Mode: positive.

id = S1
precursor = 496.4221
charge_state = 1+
88.9210,6
89.0597,100
133.0856,46
177.1117,12
196.9264,6
209.9865,6
280.9547,6
283.1755,37 = C12H27O7+
-> Ion C26H58NO7+, likely [M+NH4]+ of C26H54O7; structure open. It comes off at 465 s.
Possible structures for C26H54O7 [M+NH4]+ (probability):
- 3,6,9,12,15,18-Hexaoxadotriacontan-1-ol, CCCCCCCCCCCCCCOCCOCCOCCOCCOCCOCCO (30%)
- CCCCCCCCCCCCC(C)OCCOCCOCCOCCOCCOCCO (in silico) (7%)
- other (63%)

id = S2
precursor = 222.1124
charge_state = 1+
58.0656,28 = C3H8N+
70.0654,11 = C4H8N+
86.0965,33 = C5H12N+
91.0544,11 = C7H7+
119.0492,35 = C8H7O+
120.0808,100 = C8H10N+
166.0865,61 = C9H12NO2+ loss of C3H4O
177.1027,12
178.1230,36 = C11H16NO+ loss of CO2
222.1124,63 = C12H16NO3+ (precursor)
-> C12H15NO3, [M+H]+: CCC(=O)NC(Cc1ccccc1)C(=O)O or an isomer (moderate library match). It comes off at 46 s.

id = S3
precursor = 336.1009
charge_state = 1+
72.0810,8 = C4H10N+
100.0214,8 = C4H6NS+
143.0274,25 = C5H7N2OS+
148.0759,74 = C9H10NO+
174.0792,9
189.0331,100
190.0319,39 = C10H8NOS+
203.0473,7
224.9382,8
336.1011,10 = C15H18N3O4S+ (precursor)
-> Ion C15H18N3O4S+, likely [M+H]+ of C15H17N3O4S; structure open. Likely class: Carboxylic acids and derivatives. It comes off at 99 s.
Possible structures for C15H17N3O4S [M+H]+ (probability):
- O=C(O)CNC(=O)C1CSC(Cc2c[nH]c3ccc(O)cc23)N1 (in silico) (22%)
- other (78%)

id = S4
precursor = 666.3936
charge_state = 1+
70.0655,34 = C4H8N+
86.0966,25 = C5H12N+
110.0712,98 = C5H8N3+
138.0671,8 = C6H8N3O+
147.0765,28 = C5H11N2O3+
164.1185,14 = C9H14N3+
209.1402,100 = C10H17N4O+
237.1351,48 = C11H17N4O2+
332.2091,26 = C17H26N5O2+
350.2206,10
-> Ion formula C30H52N9O8+; adduct and structure open. It comes off at 145 s.

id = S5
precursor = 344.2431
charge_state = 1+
60.0812,9 = C3H10N+
67.0547,13 = C5H7+
81.0702,59 = C6H9+
85.0286,16 = C4H5O2+
89.0598,13
123.1168,100 = C9H15+
133.0862,11
141.1274,39 = C9H17O+
285.1693,12 = C15H25O5+ loss of C3H9N
344.2436,100 = C18H34NO5+ (precursor)
-> Ion formula C18H34NO5+; adduct and structure open. It comes off at 240 s.

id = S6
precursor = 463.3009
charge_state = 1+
60.0813,8 = C3H10N+
85.0286,36 = C4H5O2+
173.0810,12 = C8H13O4+
232.1546,100 = C11H22NO4+
233.1576,6
-> Ion formula C22H43N2O8+; adduct and structure open. It comes off at 38 s.

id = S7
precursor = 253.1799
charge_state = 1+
81.0701,40 = C6H9+
95.0855,100 = C7H11+
107.0855,38 = C8H11+
109.1012,58 = C8H13+
119.0857,29 = C9H11+
175.1482,28 = C13H19+ loss of C2H6O3
191.1431,27 = C13H19O+ loss of C2H6O2
217.1593,19 = C15H21O+ loss of 2 H2O
223.1696,51 = C14H23O2+ loss of CH2O
235.1694,82 = C15H23O2+ loss of H2O
-> Ion C15H25O3+, likely [M+H]+ of C15H24O3; structure open. It comes off at 153 s.

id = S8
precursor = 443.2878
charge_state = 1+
70.0655,77 = C4H8N+
72.0813,12 = C4H10N+
86.0965,28 = C5H12N+
110.0717,6 = C5H8N3+
187.1440,25 = C9H19N2O2+
193.9415,6
209.0689,6
215.1398,7 = C10H19N2O3+
229.1548,100 = C11H21N2O3+
232.9304,7
-> Ion C21H39N4O6+, likely [M+H]+ of C21H38N4O6; structure open. It comes off at 179 s.

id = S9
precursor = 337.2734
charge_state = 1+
55.0547,23 = C4H7+
67.0546,53 = C5H7+
69.0702,53 = C5H9+
81.0700,79 = C6H9+
83.0857,26 = C6H11+
93.0700,20 = C7H9+
95.0855,60 = C7H11+
109.1013,27 = C8H13+
121.1011,21 = C9H13+
337.2736,100 = C21H37O3+ (precursor)
-> Ion formula C21H37O3+; adduct and structure open. It comes off at 438 s.

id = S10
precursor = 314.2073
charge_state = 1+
70.0655,94 = C4H8N+
86.0965,24 = C5H12N+
114.0666,4
183.1496,17 = C10H19N2O+
201.1235,100 = C9H17N2O3+
202.1273,5
211.1442,11 = C11H19N2O2+
314.2061,10 = C15H28N3O4+ (precursor)
-> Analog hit: diprotin A | CCC(C)C(N)C(=O)N1CCCC1C(=O)NC(C(=O)O)C(C)CC | [M+H]+ | delta -28.0313 | -C2H4. That gives C15H27N3O4 ([M+H]+). It comes off at 135 s.

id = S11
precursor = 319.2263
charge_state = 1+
87.0442,37 = C4H7O2+ from *CCCC(=O)O
117.0701,31 = C9H9+
131.0855,39 = C10H11+
157.1013,39 = C12H13+
171.1169,38 = C13H15+
187.1115,29 = C13H15O+
275.1995,58
283.2057,42 = C20H27O+ loss of 2 H2O
301.2156,100 = C20H29O2+ loss of H2O
319.2268,45 = C20H31O3+ (precursor)
-> PGB1, C20H32O4, [M+H-H2O]+, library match (level 2). SMILES CCCCCC(O)C=CC1=C(CCCCCCC(=O)O)C(=O)CC1. It comes off at 264 s.

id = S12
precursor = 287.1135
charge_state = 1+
157.0763,13 = C10H9N2+
175.0868,100 = C10H11N2O+
186.1026,16 = C11H12N3+
230.0927,60 = C12H12N3O2+ loss of C2H3NO
273.0978,26 = C13H13N4O3+ loss of CH2
-> Ion C14H15N4O3+, likely [M+H]+ of C14H14N4O3; structure open. Likely class: Pteridines and derivatives. It comes off at 190 s.
Possible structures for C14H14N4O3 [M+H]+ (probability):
- 10-(methoxymethyl)-7,8-dimethylbenzo[g]pteridine-2,4-dione, COCn1c2nc(=O)[nH]c(=O)c-2nc2cc(C)c(C)cc21 (32%)
- 10-(2-hydroxyethyl)-7,8-dimethylbenzo[g]pteridine-2,4-dione, Cc1cc2nc3c(=O)[nH]c(=O)nc-3n(CCO)c2cc1C (8%)
- COCn1c(=O)nc(O)c2nc3cc(C)c(C)cc3nc21 (in silico) (4%)
- Cc1cc2c(cc1C)[n+]([O-])c1c(=O)n(C)c(=O)nc-1n2C (3%)
- other (53%)

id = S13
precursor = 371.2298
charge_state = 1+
70.0655,100 = C4H8N+
72.0812,9 = C4H10N+
84.0812,5 = C5H10N+
86.0967,27 = C5H12N+
155.0821,15 = C7H11N2O2+
169.1342,8 = C9H17N2O+
197.1284,9 = C10H17N2O2+
215.1394,5 = C10H19N2O3+
272.1598,49 = C12H22N3O4+ loss of C5H9NO
371.2304,26 = C17H31N4O5+ (precursor)
-> Ion C17H31N4O5+, likely [M+H]+ of C17H30N4O5; structure open. It comes off at 124 s.
Possible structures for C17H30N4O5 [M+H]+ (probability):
- CC(C)C(N)C(=O)N1CCCC1C(=O)NCC(=O)NC(C(=O)O)C(C)C (48%)
- other (52%)

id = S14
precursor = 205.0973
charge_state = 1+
85.0285,19 = C4H5O2+
102.0551,18 = C4H8NO2+
128.9507,8
132.0447,23 = C8H6NO+ loss of C3H7NO
146.0269,43
146.0601,76 = C9H8NO+ loss of C2H5NO
160.0401,33 = C9H6NO2+ loss of C2H7N
178.0501,25
181.9512,8
188.0707,100 = C11H10NO2+ loss of NH3
-> Ion C11H13N2O2+, likely [M+H]+ of C11H12N2O2; structure open. It comes off at 79 s.
Possible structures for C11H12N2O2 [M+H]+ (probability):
- Tryptophan, NC(Cc1c[nH]c2ccccc12)C(=O)O (11%)
- 2-(1H-indol-3-ylmethylamino)acetic acid, O=C(O)CNCc1c[nH]c2ccccc12 (7%)
- other (82%)

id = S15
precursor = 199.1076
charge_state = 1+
72.0812,32 = C4H10N+
74.0968,71 = C4H12N+
100.1121,33 = C6H14N+ loss of C3HNO3
128.9507,57
140.0708,100 = C7H10NO2+ loss of C2H5NO
146.9615,50
157.0973,50 = C7H13N2O2+ loss of C2H2O
163.0861,52 = C9H11N2O+ loss of 2 H2O
181.0974,56 = C9H13N2O2+ loss of H2O
199.1080,79 = C9H15N2O3+ (precursor)
-> Ion formula C9H15N2O3+; adduct and structure open. It comes off at 27 s.

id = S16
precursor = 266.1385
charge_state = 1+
72.0811,11
85.0286,100 = C4H5O2+
207.0649,14 = C11H11O4+ loss of C3H9N
266.1392,25 = C14H20NO4+ (precursor)
-> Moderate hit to Benzoyl-carnitine, C[N+](C)(C)CC(CC(=O)O)OC(=O)c1ccccc1; C14H20NO4 as [M]+. The formula is firmer than the structure. It comes off at 115 s.

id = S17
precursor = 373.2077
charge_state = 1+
70.0655,100 = C4H8N+
72.0810,11 = C4H10N+
84.0812,10 = C5H10N+
86.0966,25 = C5H12N+
129.1023,10 = C6H13N2O+
183.1496,21 = C10H19N2O+
185.0917,16 = C8H13N2O3+
211.1445,14 = C11H19N2O2+
260.1247,33 = C10H18N3O5+
373.2084,15 = C16H29N4O6+ (precursor)
-> Ion C16H29N4O6+, likely [M+H]+ of C16H28N4O6; structure open. Likely class: Polypeptides. It comes off at 35 s.

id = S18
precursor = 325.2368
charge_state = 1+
71.0859,22 = C5H11+
81.0700,14 = C6H9+
95.0857,8 = C7H11+
99.0806,18 = C6H11O+
109.0649,13 = C7H9O+
165.1278,60 = C11H17O+
181.1588,20 = C12H21O+
261.2223,23 = C18H29O+ loss of CH2O2 + H2O
289.2160,39 = C19H29O2+ loss of 2 H2O
307.2261,100 = C19H31O3+ loss of H2O
-> Ion C19H33O4+, likely [M+H]+ of C19H32O4; structure open. It comes off at 365 s.

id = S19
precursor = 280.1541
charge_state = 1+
60.0813,13 = C3H10N+ protonated trimethylamine
85.0285,100 = C4H5O2+ acylcarnitine marker
91.0543,6 = C7H7+ benzyl/tropylium
221.0809,8 = C12H13O4+ from *CC(CC(=O)O)OC(=O)Cc1ccccc1
280.1540,43 = C15H22NO4+ (precursor)
-> Putatively Phenylacetyl-carnitine (C15H22NO4, [M]+): C[N+](C)(C)CC(CC(=O)O)OC(=O)Cc1ccccc1. It comes off at 130 s.

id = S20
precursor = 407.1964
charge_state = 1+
74.0604,70 = C3H8NO+
113.0710,100 = C5H9N2O+
118.0863,21 = C5H12NO2+
161.0746,41 = C6H13N2OS+
173.1286,23 = C8H17N2O2+
189.0692,33
201.1234,46 = C9H17N2O3+
219.1343,85 = C9H19N2O4+
290.1168,18 = C11H20N3O4S+
389.1861,20 = C16H29N4O5S+ loss of H2O
-> Ion C16H31N4O6S+, likely [M+H]+ of C16H30N4O6S; structure open. It comes off at 123 s.
Possible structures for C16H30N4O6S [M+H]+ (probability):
- CSCCC(NC(=O)CN)C(=O)NC(C(=O)NC(C(=O)O)C(C)C)C(C)O (in silico) (20%)
- other (80%)

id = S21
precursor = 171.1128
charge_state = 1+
72.0447,11 = C3H6NO+ loss of C5H9NO
86.0966,100 = C5H12N+ loss of C3H3NO2
88.9527,9
89.0711,14 = C3H9N2O+ loss of C5H6O
125.9609,6
130.9665,9
143.1180,25 = C7H15N2O+ loss of CO
148.9771,24
-> Ion formula C8H15N2O2+; adduct and structure open. It comes off at 34 s.
Possible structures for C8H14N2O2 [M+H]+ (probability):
- 2-methyl-5-propan-2-yl-2,5-dihydropyrazine-3,6-diol, CC1N=C(O)C(C(C)C)N=C1O (7%)
- 3-(2-methylpropyl)piperazine-2,5-dione, CC(C)CC1NC(=O)CNC1=O (4%)
- other (89%)

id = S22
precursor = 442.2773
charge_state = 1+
70.0655,66 = C4H8N+
86.0966,10 = C5H12N+
115.0866,13 = C5H11N2O+
140.0819,17 = C6H10N3O+
143.1180,18 = C7H15N2O+
158.0926,11 = C6H12N3O2+
175.1190,19 = C6H15N4O2+
255.1451,34 = C11H19N4O3+
272.1717,9 = C11H22N5O3+
442.2777,100 = C19H36N7O5+ (precursor)
-> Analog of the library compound (CCC(C)C(N)C(=O)N1CCCC1C(=O)NC(CCCN=C(N)N)C(=O)O); mass difference +57.0215, +C2H3NO. So [M+H]+ of C19H35N7O5. The scaffold is a hypothesis. It comes off at 34 s.

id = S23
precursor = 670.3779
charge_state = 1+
70.0655,100 = C4H8N+
72.0811,9 = C4H10N+
84.0812,10 = C5H10N+
86.0968,28 = C5H12N+
110.0713,8 = C5H8N3+
141.1026,22 = C7H13N2O+
169.0976,40 = C8H13N2O2+
201.1241,18 = C9H17N2O3+
282.1830,7
397.2062,10 = C17H33O10+
-> Ion C30H52N7O10+, likely [M+H]+ of C30H51N7O10; structure open. It comes off at 181 s.

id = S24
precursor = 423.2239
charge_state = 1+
70.0654,52 = C4H8N+
72.0813,16 = C4H10N+
84.0814,16 = C5H10N+
86.0967,22 = C5H12N+
120.0808,100 = C8H10N+
126.0559,18 = C6H8NO2+
129.1021,50 = C6H13N2O+
249.1237,14 = C13H17N2O3+
267.1356,15
326.2090,8
-> Ion C20H31N4O6+, likely [M+H]+ of C20H30N4O6; structure open. It comes off at 142 s.
